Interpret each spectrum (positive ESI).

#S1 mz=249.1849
249.1846(100) C16H25O2+ precursor
71.0858(50) C5H11+
230.1384(24)
57.0703(16) C4H9+
99.0804(15) C6H11O+
98.0963(12)
151.1114(7) C10H15O+
81.0702(5) C6H9+
95.0490(5) C6H7O+
85.0649(5) C5H9O+
95.0854(5) C7H11+
69.0702(4) C5H9+
67.0546(4) C5H7+
93.0700(3) C7H9+
231.1428(3)
119.0849(3) C9H11+
165.1278(3) C11H17O+
55.0549(3) C4H7+
88.9335(2)
160.8013(2)
70.9176(2)
Identity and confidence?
The ion is C16H25O2+. Elutes at 460 s.

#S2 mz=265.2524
265.2522(100) C18H33O+ precursor
95.0855(60) C7H11+
121.1012(59) C9H13+
69.0702(58) C5H9+
83.0857(53) C6H11+
81.0700(52) C6H9+
135.1168(46) C10H15+
109.1013(43) C8H13+
247.2419(41) C18H31+
97.1012(33) C7H13+
67.0546(31) C5H7+
93.0699(26) C7H9+
57.0704(24) C4H9+
55.0548(22) C4H7+
107.0856(21) C8H11+
149.1324(19) C11H17+
111.1167(17) C8H15+
97.0647(16) C6H9O+
123.1168(14) C9H15+
209.0806(12)
111.0804(11) C7H11O+
122.0709(11)
Annotation?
The ion is C18H33O+. Class: Fatty Acyls. Elutes at 469 s.

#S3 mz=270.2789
270.2788(100) C17H36NO+ precursor
158.1541(36) C9H20NO+
71.0858(25) C5H11+
57.0704(20) C4H9+
215.0719(3)
175.9170(2)
109.8548(2)
What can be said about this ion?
Ion C17H36NO+, likely [M+H]+ of C17H35NO; structure open. Elutes at 472 s.
Chance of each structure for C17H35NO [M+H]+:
- N,N-bis(2-ethylhexyl)formamide, CCCCC(CC)CN(C=O)CC(CC)CCCC (0.28)
- N,N-dioctylformamide, CCCCCCCCN(C=O)CCCCCCCC (0.06)
- N-octylnonanamide, CCCCCCCCNC(=O)CCCCCCCC (0.04)
- something else (0.62)

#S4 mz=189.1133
189.1138(100) C10H13N4+ precursor
148.0872(27) C8H10N3+
172.0871(8) C10H10N3+
149.0231(7)
133.1012(5)
149.0820(5) C7H9N4+
91.0547(5) C7H7+
147.0914(4) C9H11N2+
95.0857(4) C7H11+
105.0696(4) C8H9+
93.0701(4) C7H9+
94.8751(4)
55.9042(3)
141.8524(3)
What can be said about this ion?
Tentative composition C10H13N4+. Elutes at 472 s.

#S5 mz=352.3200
81.0701(100) C6H9+
95.0855(91) C7H11+
335.2945(80) C22H39O2+
109.1014(58) C8H13+
67.0546(43) C5H7+
123.1167(37) C9H15+
71.0857(28) C5H11+
83.0856(28) C6H11+
69.0702(25) C5H9+
161.1326(20) C12H17+
317.2825(12) C22H37O+
97.1013(12) C7H13+
121.1010(11) C9H13+
107.0852(11) C8H11+
55.0547(11) C4H7+
57.0702(11) C4H9+
135.1171(10) C10H15+
93.0699(10) C7H9+
137.1326(9) C10H17+
119.0855(8) C9H11+
217.9275(7)
141.1263(6)
What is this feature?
Ion C22H42NO2+, likely [M+NH4]+ of C22H38O2; structure open. Class: Fatty Acyls. Elutes at 454 s.

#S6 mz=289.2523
71.0858(100) C5H11+
99.0805(60) C6H11O+
289.2525(21) C20H33O+ precursor
Best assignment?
The ion is C20H33O+. Elutes at 457 s.

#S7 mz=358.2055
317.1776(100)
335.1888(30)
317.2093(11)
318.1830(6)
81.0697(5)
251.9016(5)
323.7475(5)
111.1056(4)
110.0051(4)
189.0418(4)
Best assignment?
No annotation. Elutes at 452 s.

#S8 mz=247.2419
121.1012(100) C9H13+
247.2421(87) C18H31+ precursor
135.1167(71) C10H15+
124.0870(68)
230.1388(68)
95.0854(45) C7H11+
107.0856(45) C8H11+
81.0700(38) C6H9+
93.0698(32) C7H9+
149.1323(29) C11H17+
67.0545(26) C5H7+
109.1012(25) C8H13+
79.0544(20) C6H7+
98.0965(10)
83.0856(9) C6H11+
69.0702(8) C5H9+
163.1482(7) C12H19+
123.1165(5) C9H15+
164.1054(5)
57.0704(5) C4H9+
57.0545(5)
55.0546(5) C4H7+
What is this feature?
The ion is C18H31+. Elutes at 470 s.

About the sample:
Source given for the study: C57BL/6N
Acquired on: Q Exactive
Study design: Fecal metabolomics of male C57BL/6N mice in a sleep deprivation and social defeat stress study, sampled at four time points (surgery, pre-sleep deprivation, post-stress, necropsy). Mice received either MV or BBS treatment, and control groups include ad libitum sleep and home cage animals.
This injection: extract: methanol-water (1:1); method: C18 reverse phase, positive mode, Q Exactive; material: control food; latitude and longitude as deposited: 42.06 N, 87.67 W; time: post stress
Study: ONR Primary - Stool
Accession: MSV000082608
